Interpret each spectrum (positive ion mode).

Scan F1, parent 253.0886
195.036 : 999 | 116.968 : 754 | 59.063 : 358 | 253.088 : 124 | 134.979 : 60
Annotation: Not annotated. It comes off at 4.9 min.

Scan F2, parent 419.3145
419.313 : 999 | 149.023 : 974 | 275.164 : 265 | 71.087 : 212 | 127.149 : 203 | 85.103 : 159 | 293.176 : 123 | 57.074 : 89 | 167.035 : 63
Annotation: Composition C26H43O4+; not identified further. Class: Benzene and substituted derivatives. It comes off at 4.9 min.
Peak formulas, by exact mass: m/z 419.313 C26H43O4+ precursor; m/z 293.176 C17H25O4+; m/z 275.164 C17H23O3+; m/z 167.035 C8H7O4+; m/z 149.023 C8H5O3+; m/z 127.149 C9H19+; m/z 85.103 C6H13+

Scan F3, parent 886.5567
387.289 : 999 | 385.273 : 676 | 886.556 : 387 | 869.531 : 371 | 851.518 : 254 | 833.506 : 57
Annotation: Ion C50H81NO10P+, likely [M+NH4]+ of C50H77O10P; structure open. It comes off at 4.9 min.
Peak formulas, by exact mass: m/z 886.556 C50H81NO10P+ precursor; m/z 869.531 C50H78O10P+; m/z 851.518 C50H76O9P+; m/z 387.289 C25H39O3+

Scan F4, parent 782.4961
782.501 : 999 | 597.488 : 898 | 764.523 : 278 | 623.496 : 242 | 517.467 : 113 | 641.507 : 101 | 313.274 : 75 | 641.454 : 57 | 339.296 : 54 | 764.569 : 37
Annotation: Lipid: PS 36:5 (C42H72NO10P, [M+H]+). It comes off at 4.9 min.
Peak formulas, by exact mass: m/z 782.501 C42H73NO10P+ precursor; m/z 641.507 C41H70O3P+; m/z 641.454 C36H66O7P+; m/z 313.274 C19H37O3+

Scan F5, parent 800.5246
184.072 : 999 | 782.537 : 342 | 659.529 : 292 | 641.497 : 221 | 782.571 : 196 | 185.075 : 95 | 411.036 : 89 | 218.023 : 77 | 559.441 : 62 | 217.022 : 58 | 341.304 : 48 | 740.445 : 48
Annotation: PC 38:9, C46H74NO8P, [M+H]+; phosphatidylcholine by its class-specific fragments. It comes off at 4.9 min.
Peak formulas, by exact mass: m/z 341.304 C21H41O3+; m/z 184.072 C9H12O4+•

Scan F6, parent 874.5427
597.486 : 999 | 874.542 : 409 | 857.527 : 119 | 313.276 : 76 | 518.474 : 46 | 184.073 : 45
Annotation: Fragments are those of a phosphatidylinositol. Mass fits PI 36:5, C45H77O13P, as [M+NH4]+. It comes off at 5.0 min.
Peak formulas, by exact mass: m/z 874.542 C45H81NO13P+ precursor; m/z 857.527 C45H78O13P+; m/z 313.276 C19H37O3+

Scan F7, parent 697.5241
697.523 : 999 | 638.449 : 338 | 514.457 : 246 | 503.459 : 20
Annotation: [M+Na]+ of SM 32:1;O2, C37H75N2O6P. It comes off at 5.1 min.
Peak formulas, by exact mass: m/z 697.523 C37H75N2NaO6P+ precursor; m/z 638.449 C34H66NNaO6P+

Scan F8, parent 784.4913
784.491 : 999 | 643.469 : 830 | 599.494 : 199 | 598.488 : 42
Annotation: [M+H]+ of PE 40:10, C45H70NO8P (rule-based lipid annotation). It comes off at 5.2 min.
Peak formulas, by exact mass: m/z 784.491 C45H71NO8P+ precursor; m/z 598.488 C38H64NO4+

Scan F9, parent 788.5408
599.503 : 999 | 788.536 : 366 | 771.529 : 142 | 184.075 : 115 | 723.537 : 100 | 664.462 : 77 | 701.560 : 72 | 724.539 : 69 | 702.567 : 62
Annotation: PG 36:4, C42H75O10P, [M+NH4]+; phosphatidylglycerol (or its isomer BMP) by its class-specific fragments. It comes off at 5.3 min.
Peak formulas, by exact mass: m/z 599.503 C39H67O4+

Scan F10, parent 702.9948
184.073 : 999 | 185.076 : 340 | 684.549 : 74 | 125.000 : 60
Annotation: Not annotated. It comes off at 5.3 min.

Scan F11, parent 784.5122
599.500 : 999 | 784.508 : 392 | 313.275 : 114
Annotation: Composition C42H75NO10P+; not identified further. Class: Glycerophospholipids. It comes off at 5.5 min.
Peak formulas, by exact mass: m/z 784.508 C42H75NO10P+ precursor; m/z 313.275 C19H37O3+

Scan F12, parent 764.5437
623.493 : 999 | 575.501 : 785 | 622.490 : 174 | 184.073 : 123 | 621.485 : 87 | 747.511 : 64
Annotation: Fragments are those of a phosphatidylglycerol (or its isomer BMP). Mass fits PG 34:2, C40H75O10P, as [M+NH4]+. It comes off at 5.6 min.
Peak formulas, by exact mass: m/z 623.493 C37H67O7+; m/z 621.485 C34H70O7P+

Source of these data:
Species: Mus musculus
Method: positive ion mode
Genotype: db/db diabetic
Material: Kidney
Health: diabetic
Project: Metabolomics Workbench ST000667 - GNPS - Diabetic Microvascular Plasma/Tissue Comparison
